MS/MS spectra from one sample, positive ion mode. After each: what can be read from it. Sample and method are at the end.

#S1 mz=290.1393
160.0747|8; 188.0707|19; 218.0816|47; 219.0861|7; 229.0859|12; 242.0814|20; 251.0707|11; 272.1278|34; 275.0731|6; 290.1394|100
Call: C16H20NO4+; most likely C16H19NO4 as [M+H]+. No structure assigned. Likely class: Quinolines and derivatives. Retention 119 s.
Candidates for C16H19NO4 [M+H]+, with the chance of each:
- Balfourodine, COc1cccc2c(=O)c3c(n(C)c12)OC(C(C)(C)O)C3, p=12%
- COc1cccc2c3c(c(=O)n(C)c12)CC(C(C)(C)O)O3, p=12%
- COc1c2c(nc3c(OC)cccc13)OC(C)(C)C(O)C2, p=7%
- COc1c2c(nc3c(OC)cccc13)OC(C(C)(C)O)C2, p=4%
- none of these, p=65%
Annotated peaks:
- 290.1394 C16H20NO4+ (precursor)
- 272.1278 C16H18NO3+ loss of H2O
- 242.0814 C14H12NO3+ loss of C2H8O
- 229.0859 C14H13O3+ loss of C2H7NO
- 218.0816 C12H12NO3+ loss of C4H8O
- 188.0707 C11H10NO2+
- 160.0747 C10H10NO+

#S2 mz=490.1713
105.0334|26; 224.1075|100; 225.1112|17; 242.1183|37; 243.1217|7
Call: Tentative composition C24H28NO10+. Retention 176 s.
Annotated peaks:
- 242.1183 C15H16NO2+
- 224.1075 C15H14NO+
- 105.0334 C7H5O+

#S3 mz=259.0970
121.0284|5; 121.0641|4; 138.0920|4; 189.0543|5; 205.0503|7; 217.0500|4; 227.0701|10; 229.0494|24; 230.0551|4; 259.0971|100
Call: Ion formula C15H15O4+; adduct and structure open. Retention 129 s.
Annotated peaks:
- 259.0971 C15H15O4+ (precursor)
- 229.0494 C13H9O4+ loss of C2H6
- 227.0701 C14H11O3+ loss of CH4O
- 217.0500 C12H9O4+ loss of C3H6
- 205.0503 C11H9O4+ loss of C4H6
- 189.0543 C11H9O3+ loss of C4H6O
- 121.0641 C8H9O+
- 121.0284 C7H5O2+

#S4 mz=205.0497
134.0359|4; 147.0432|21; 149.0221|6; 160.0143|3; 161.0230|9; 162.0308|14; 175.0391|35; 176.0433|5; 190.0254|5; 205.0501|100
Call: Ion formula C11H9O4+; adduct and structure open. Retention 140 s.
Annotated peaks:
- 205.0501 C11H9O4+ (precursor)
- 190.0254 C10H6O4+•
- 175.0391 C10H7O3+ loss of CH2O
- 162.0308 C9H6O3+•
- 161.0230 C9H5O3+ loss of C2H4O
- 147.0432 C9H7O2+ loss of C2H2O2
- 134.0359 C8H6O2+•

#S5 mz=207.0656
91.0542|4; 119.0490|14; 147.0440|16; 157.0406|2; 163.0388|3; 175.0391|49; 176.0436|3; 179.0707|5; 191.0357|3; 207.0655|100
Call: Ion formula C11H11O4+; adduct and structure open. Likely class: Cinnamic acids and derivatives. Retention 167 s.
Annotated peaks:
- 207.0655 C11H11O4+ (precursor)
- 179.0707 C10H11O3+ loss of CO
- 175.0391 C10H7O3+ loss of CH4O
- 163.0388 C9H7O3+ loss of C2H4O
- 147.0440 C9H7O2+ loss of C2H4O2
- 119.0490 C8H7O+ loss of C3H4O3
- 91.0542 C7H7+

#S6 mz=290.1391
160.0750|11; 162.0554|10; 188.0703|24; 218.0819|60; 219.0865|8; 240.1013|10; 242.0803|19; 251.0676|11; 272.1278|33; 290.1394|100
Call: C16H20NO4+; most likely C16H19NO4 as [M+H]+. No structure assigned. Likely class: Quinolines and derivatives. Retention 120 s.
Candidates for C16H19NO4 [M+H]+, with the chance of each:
- Balfourodine, COc1cccc2c(=O)c3c(n(C)c12)OC(C(C)(C)O)C3, p=12%
- COc1cccc2c3c(c(=O)n(C)c12)CC(C(C)(C)O)O3, p=12%
- COc1c2c(nc3c(OC)cccc13)OC(C)(C)C(O)C2, p=7%
- COc1c2c(nc3c(OC)cccc13)OC(C(C)(C)O)C2, p=4%
- none of these, p=65%
Annotated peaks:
- 290.1394 C16H20NO4+ (precursor)
- 272.1278 C16H18NO3+ loss of H2O
- 242.0803 C14H12NO3+ loss of C2H8O
- 240.1013 C15H14NO2+ loss of CH6O2
- 218.0819 C12H12NO3+ loss of C4H8O
- 188.0703 C11H10NO2+
- 162.0554 C9H8NO2+
- 160.0750 C10H10NO+

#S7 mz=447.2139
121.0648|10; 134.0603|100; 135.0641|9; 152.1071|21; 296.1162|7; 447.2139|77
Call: C23H31N2O7+; most likely C23H30N2O7 as [M+H]+. No structure assigned. Likely class: Benzene and substituted derivatives. Retention 156 s.
Candidates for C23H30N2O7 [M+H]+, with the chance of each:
- CNCCc1ccc(OC2OC(COC(=O)c3ccccc3NC)C(O)C(O)C2O)cc1 (in silico), p=18%
- none of these, p=82%
Annotated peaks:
- 447.2139 C23H31N2O7+ (precursor)
- 152.1071 C9H14NO+
- 134.0603 C8H8NO+
- 121.0648 C8H9O+

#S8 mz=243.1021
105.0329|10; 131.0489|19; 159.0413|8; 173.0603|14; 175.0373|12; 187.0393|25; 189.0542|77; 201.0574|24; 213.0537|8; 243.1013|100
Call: Ion formula C15H15O3+; adduct and structure open. Likely class: Coumarins and derivatives. Retention 136 s.
Annotated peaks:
- 243.1013 C15H15O3+ (precursor)
- 213.0537 C13H9O3+ loss of C2H6
- 189.0542 C11H9O3+ loss of C4H6
- 187.0393 C11H7O3+ loss of C4H8
- 173.0603 C11H9O2+ loss of C4H6O
- 131.0489 C9H7O+
- 105.0329 C7H5O+

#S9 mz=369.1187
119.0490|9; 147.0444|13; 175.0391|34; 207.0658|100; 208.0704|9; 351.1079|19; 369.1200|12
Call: Ion formula C17H21O9+; adduct and structure open. Likely class: Cinnamic acids and derivatives. Retention 167 s.
Annotated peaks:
- 369.1200 C17H21O9+ (precursor)
- 351.1079 C17H19O8+ loss of H2O
- 207.0658 C11H11O4+
- 175.0391 C10H7O3+
- 147.0444 C9H7O2+
- 119.0490 C8H7O+

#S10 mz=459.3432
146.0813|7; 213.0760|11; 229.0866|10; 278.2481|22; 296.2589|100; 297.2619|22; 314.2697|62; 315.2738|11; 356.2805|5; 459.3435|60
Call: C24H47N2O6+; most likely C24H46N2O6 as [M+H]+. No structure assigned. Likely class: Organooxygen compounds. Retention 168 s.
Annotated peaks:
- 459.3435 C24H47N2O6+ (precursor)
- 356.2805 C20H38NO4+
- 314.2697 C18H36NO3+
- 296.2589 C18H34NO2+
- 278.2481 C18H32NO+
- 229.0866 C14H13O3+
- 213.0760 C10H13O5+
- 146.0813 C6H12NO3+

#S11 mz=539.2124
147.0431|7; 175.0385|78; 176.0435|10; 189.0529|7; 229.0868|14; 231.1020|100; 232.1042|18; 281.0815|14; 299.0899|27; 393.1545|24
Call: C26H35O12+; most likely C26H34O12 as [M+H]+. No structure assigned. Likely class: Coumarins and derivatives. Retention 171 s.
Candidates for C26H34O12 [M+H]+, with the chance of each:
- CC(C)=CCc1c(OC2OC(COC3OC(C)C(O)C(O)C3O)C(O)C(O)C2O)ccc2ccc(=O)oc12 (in silico), p=18%
- none of these, p=82%
Annotated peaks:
- 393.1545 C20H25O8+
- 299.0899 C17H15O5+
- 281.0815 C17H13O4+
- 231.1020 C14H15O3+
- 229.0868 C14H13O3+
- 175.0385 C10H7O3+
- 147.0431 C9H7O2+

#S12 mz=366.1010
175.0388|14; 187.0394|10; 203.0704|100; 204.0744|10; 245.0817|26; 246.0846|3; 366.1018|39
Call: Ion formula C17H20NO6S+; adduct and structure open. Likely class: Coumarins and derivatives. Retention 139 s.
Annotated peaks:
- 366.1018 C17H20NO6S+ (precursor)
- 245.0817 C14H13O4+
- 203.0704 C12H11O3+
- 187.0394 C11H7O3+
- 175.0388 C10H7O3+

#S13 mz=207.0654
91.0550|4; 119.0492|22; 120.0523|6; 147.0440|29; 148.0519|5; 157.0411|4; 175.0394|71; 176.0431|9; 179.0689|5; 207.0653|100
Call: Ion formula C11H11O4+; adduct and structure open. Likely class: Cinnamic acids and derivatives. Retention 162 s.
Annotated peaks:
- 207.0653 C11H11O4+ (precursor)
- 175.0394 C10H7O3+ loss of CH4O
- 147.0440 C9H7O2+ loss of C2H4O2
- 119.0492 C8H7O+ loss of C3H4O3
- 91.0550 C7H7+

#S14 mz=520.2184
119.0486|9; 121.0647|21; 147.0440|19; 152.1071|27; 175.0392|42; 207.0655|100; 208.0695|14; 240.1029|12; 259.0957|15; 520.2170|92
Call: C26H34NO10+; most likely C26H33NO10 as [M+H]+. No structure assigned. Likely class: Cinnamic acids and derivatives. Retention 133 s.
Candidates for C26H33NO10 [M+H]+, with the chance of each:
- CNCCc1ccc(OC2OC(COC(=O)C=Cc3cc(OC)c(O)c(OC)c3)C(O)C(O)C2O)cc1 (in silico), p=21%
- none of these, p=79%
Annotated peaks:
- 520.2170 C26H34NO10+ (precursor)
- 259.0957 C15H15O4+
- 207.0655 C11H11O4+
- 175.0392 C10H7O3+
- 152.1071 C9H14NO+
- 147.0440 C9H7O2+
- 121.0647 C8H9O+
- 119.0486 C8H7O+

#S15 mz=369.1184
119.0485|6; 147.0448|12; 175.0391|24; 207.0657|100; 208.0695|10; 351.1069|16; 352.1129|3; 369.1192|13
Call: Ion formula C17H21O9+; adduct and structure open. Likely class: Cinnamic acids and derivatives. Retention 163 s.
Annotated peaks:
- 369.1192 C17H21O9+ (precursor)
- 351.1069 C17H19O8+ loss of H2O
- 207.0657 C11H11O4+
- 175.0391 C10H7O3+
- 147.0448 C9H7O2+
- 119.0485 C8H7O+

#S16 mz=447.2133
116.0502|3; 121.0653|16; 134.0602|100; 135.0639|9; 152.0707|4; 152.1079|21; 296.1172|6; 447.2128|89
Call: C23H31N2O7+; most likely C23H30N2O7 as [M+H]+. No structure assigned. Likely class: Benzene and substituted derivatives. Retention 157 s.
Candidates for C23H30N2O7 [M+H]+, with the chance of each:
- CNCCc1ccc(OC2OC(COC(=O)c3ccccc3NC)C(O)C(O)C2O)cc1 (in silico), p=18%
- none of these, p=82%
Annotated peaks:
- 447.2128 C23H31N2O7+ (precursor)
- 152.0707 C8H10NO2+
- 134.0602 C8H8NO+
- 121.0653 C8H9O+

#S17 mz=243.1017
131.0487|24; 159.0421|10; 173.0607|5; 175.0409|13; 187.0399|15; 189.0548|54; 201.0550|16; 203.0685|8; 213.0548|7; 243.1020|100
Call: Ion formula C15H15O3+; adduct and structure open. Likely class: Coumarins and derivatives. Retention 159 s.
Annotated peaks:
- 243.1020 C15H15O3+ (precursor)
- 213.0548 C13H9O3+ loss of C2H6
- 201.0550 C12H9O3+ loss of C3H6
- 189.0548 C11H9O3+ loss of C4H6
- 131.0487 C9H7O+

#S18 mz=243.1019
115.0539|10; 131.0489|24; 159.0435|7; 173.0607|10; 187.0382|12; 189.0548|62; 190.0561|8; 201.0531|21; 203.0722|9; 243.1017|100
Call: Ion formula C15H15O3+; adduct and structure open. Likely class: Coumarins and derivatives. Retention 138 s.
Annotated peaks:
- 243.1017 C15H15O3+ (precursor)
- 189.0548 C11H9O3+ loss of C4H6
- 187.0382 C11H7O3+ loss of C4H8
- 159.0435 C10H7O2+ loss of C5H8O
- 131.0489 C9H7O+
- 115.0539 C9H7+

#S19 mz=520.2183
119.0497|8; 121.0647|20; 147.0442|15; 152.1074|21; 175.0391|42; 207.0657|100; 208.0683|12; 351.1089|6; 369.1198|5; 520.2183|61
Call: C26H34NO10+; most likely C26H33NO10 as [M+H]+. No structure assigned. Likely class: Cinnamic acids and derivatives. Retention 135 s.
Candidates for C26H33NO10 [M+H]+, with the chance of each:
- CNCCc1ccc(OC2OC(COC(=O)C=Cc3cc(OC)c(O)c(OC)c3)C(O)C(O)C2O)cc1 (in silico), p=21%
- none of these, p=79%
Annotated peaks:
- 520.2183 C26H34NO10+ (precursor)
- 351.1089 C17H19O8+
- 207.0657 C11H11O4+
- 175.0391 C10H7O3+
- 152.1074 C9H14NO+
- 147.0442 C9H7O2+
- 121.0647 C8H9O+
- 119.0497 C8H7O+

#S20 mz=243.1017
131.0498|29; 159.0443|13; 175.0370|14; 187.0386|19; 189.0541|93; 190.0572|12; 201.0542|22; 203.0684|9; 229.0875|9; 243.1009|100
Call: Ion formula C15H15O3+; adduct and structure open. Likely class: Coumarins and derivatives. Retention 147 s.
Annotated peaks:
- 243.1009 C15H15O3+ (precursor)
- 201.0542 C12H9O3+ loss of C3H6
- 189.0541 C11H9O3+ loss of C4H6
- 187.0386 C11H7O3+ loss of C4H8
- 159.0443 C10H7O2+ loss of C5H8O
- 131.0498 C9H7O+

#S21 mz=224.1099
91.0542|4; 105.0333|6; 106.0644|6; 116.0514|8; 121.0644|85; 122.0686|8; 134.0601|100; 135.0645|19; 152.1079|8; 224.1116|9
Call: Ion formula C12H18NOS+; adduct and structure open. Retention 157 s.
Candidates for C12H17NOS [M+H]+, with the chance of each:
- S-butyl 2-(methylamino)benzenecarbothioate, CCCCSC(=O)c1ccccc1NC, p=12%
- none of these, p=88%
Annotated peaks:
- 224.1116 C12H18NOS+ (precursor)
- 134.0601 C8H8NO+ loss of C4H10S
- 121.0644 C8H9O+
- 106.0644 C7H8N+
- 105.0333 C7H5O+

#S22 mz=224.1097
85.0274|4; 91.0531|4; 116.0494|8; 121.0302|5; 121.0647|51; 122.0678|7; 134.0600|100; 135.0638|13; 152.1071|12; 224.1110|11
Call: Ion formula C12H18NOS+; adduct and structure open. Retention 158 s.
Candidates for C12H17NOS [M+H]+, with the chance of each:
- S-butyl 2-(methylamino)benzenecarbothioate, CCCCSC(=O)c1ccccc1NC, p=12%
- none of these, p=88%
Annotated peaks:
- 224.1110 C12H18NOS+ (precursor)
- 152.1071 C9H14NO+ loss of C3H4S
- 134.0600 C8H8NO+ loss of C4H10S
- 121.0647 C8H9O+
- 116.0494 C8H6N+

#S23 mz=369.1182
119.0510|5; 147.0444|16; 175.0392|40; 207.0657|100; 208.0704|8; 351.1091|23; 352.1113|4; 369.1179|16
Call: Ion formula C17H21O9+; adduct and structure open. Likely class: Cinnamic acids and derivatives. Retention 162 s.
Annotated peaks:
- 369.1179 C17H21O9+ (precursor)
- 207.0657 C11H11O4+
- 175.0392 C10H7O3+
- 147.0444 C9H7O2+

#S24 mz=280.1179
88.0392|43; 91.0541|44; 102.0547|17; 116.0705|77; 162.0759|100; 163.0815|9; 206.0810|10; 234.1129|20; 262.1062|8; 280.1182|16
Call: C14H18NO5+; most likely C14H17NO5 as [M+H]+. No structure assigned. Likely class: Carboxylic acids and derivatives. Retention 169 s.
Candidates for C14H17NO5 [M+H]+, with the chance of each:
- 4-ethoxy-4-oxo-2-[(2-phenylacetyl)amino]butanoic acid, CCOC(=O)CC(NC(=O)Cc1ccccc1)C(=O)O, p=25%
- CCOC(=O)C(CC(=O)O)NC(=O)Cc1ccccc1 (in silico), p=12%
- none of these, p=63%
Annotated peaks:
- 280.1182 C14H18NO5+ (precursor)
- 262.1062 C14H16NO4+ loss of H2O
- 234.1129 C13H16NO3+ loss of CH2O2
- 206.0810 C11H12NO3+ loss of C3H6O2
- 162.0759 C6H12NO4+
- 116.0705 C5H10NO2+
- 102.0547 C4H8NO2+
- 91.0541 C7H7+
- 88.0392 C3H6NO2+

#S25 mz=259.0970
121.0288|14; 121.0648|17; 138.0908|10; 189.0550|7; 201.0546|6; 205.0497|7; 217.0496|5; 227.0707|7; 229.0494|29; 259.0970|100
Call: Ion formula C15H15O4+; adduct and structure open. Retention 128 s.
Annotated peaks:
- 259.0970 C15H15O4+ (precursor)
- 229.0494 C13H9O4+ loss of C2H6
- 227.0707 C14H11O3+ loss of CH4O
- 217.0496 C12H9O4+ loss of C3H6
- 205.0497 C11H9O4+ loss of C4H6
- 201.0546 C12H9O3+ loss of C3H6O
- 189.0550 C11H9O3+ loss of C4H6O
- 121.0648 C8H9O+
- 121.0288 C7H5O2+

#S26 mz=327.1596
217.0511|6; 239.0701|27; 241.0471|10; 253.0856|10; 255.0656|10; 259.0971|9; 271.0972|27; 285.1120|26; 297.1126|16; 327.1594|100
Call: C20H23O4+; most likely C20H22O4 as [M+H]+. No structure assigned. Retention 131 s.
Candidates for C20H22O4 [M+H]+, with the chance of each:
- Dentatin, C=CC(C)(C)c1c2c(c(OC)c3ccc(=O)oc13)C=CC(C)(C)O2, p=29%
- C=CC(C)(C)c1c(OC)c2c(c3ccc(=O)oc13)OC(C)(C)C=C2, p=17%
- none of these, p=54%
Annotated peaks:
- 327.1594 C20H23O4+ (precursor)
- 297.1126 C18H17O4+ loss of C2H6
- 285.1120 C17H17O4+ loss of C3H6
- 271.0972 C16H15O4+ loss of C4H8
- 259.0971 C15H15O4+ loss of C5H8
- 255.0656 C15H11O4+ loss of C5H12
- 253.0856 C16H13O3+ loss of C4H10O
- 239.0701 C15H11O3+ loss of C5H12O

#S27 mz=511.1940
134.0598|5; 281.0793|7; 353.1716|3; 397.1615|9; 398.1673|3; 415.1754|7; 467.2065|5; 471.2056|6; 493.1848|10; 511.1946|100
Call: Ion formula C26H32NaO9+; adduct and structure open. Retention 153 s.
Candidates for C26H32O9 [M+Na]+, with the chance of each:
- Ichangin, CC(C)(O)C1CC(=O)C2(C)C(CCC3(C)C(c4ccoc4)OC(=O)C4OC432)C12COC(=O)CC2O, p=29%
- CC1(C)OC(=O)CC(O)C2(C)C1CC(=O)C1(C)C2C(O)CC2(C)C(c3ccoc3)OC(=O)C3OC321, p=12%
- none of these, p=59%
Annotated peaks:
- 511.1946 C26H32NaO9+ (precursor)
- 493.1848 C26H30NaO8+ loss of H2O
- 415.1754 C23H27O7+ loss of C3H5NaO2
- 397.1615 C21H26NaO6+
- 353.1716 C20H26NaO4+

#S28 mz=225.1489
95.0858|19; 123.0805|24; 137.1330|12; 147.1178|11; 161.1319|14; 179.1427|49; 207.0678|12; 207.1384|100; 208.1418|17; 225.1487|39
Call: Ion formula C13H21O3+; adduct and structure open. Retention 132 s.
Annotated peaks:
- 225.1487 C13H21O3+ (precursor)
- 207.1384 C13H19O2+ loss of H2O
- 179.1427 C12H19O+ loss of CH2O2
- 161.1319 C12H17+ loss of CH2O2 + H2O
- 137.1330 C10H17+ loss of C3H4O3
- 123.0805 C8H11O+
- 95.0858 C7H11+

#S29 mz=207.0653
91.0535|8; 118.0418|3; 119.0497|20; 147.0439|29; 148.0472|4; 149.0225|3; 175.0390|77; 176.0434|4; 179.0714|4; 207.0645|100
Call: Ion formula C11H11O4+; adduct and structure open. Likely class: Cinnamic acids and derivatives. Retention 161 s.
Annotated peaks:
- 207.0645 C11H11O4+ (precursor)
- 175.0390 C10H7O3+ loss of CH4O
- 147.0439 C9H7O2+ loss of C2H4O2
- 119.0497 C8H7O+ loss of C3H4O3
- 91.0535 C7H7+

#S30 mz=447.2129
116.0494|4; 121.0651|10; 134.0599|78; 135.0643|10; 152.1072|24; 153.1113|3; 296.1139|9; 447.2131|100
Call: C23H31N2O7+; most likely C23H30N2O7 as [M+H]+. No structure assigned. Likely class: Benzene and substituted derivatives. Retention 158 s.
Candidates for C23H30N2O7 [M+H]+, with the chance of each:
- CNCCc1ccc(OC2OC(COC(=O)c3ccccc3NC)C(O)C(O)C2O)cc1 (in silico), p=18%
- none of these, p=82%
Annotated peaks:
- 447.2131 C23H31N2O7+ (precursor)
- 296.1139 C14H18NO6+
- 152.1072 C9H14NO+
- 134.0599 C8H8NO+
- 121.0651 C8H9O+
- 116.0494 C8H6N+

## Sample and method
Source: Citrus sinensis
MS platform: maXis 4G
Preparation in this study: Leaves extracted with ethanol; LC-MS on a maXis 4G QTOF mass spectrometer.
Method: maXis 4G LC-MS
Material: leaf
Extract: ethanol
Data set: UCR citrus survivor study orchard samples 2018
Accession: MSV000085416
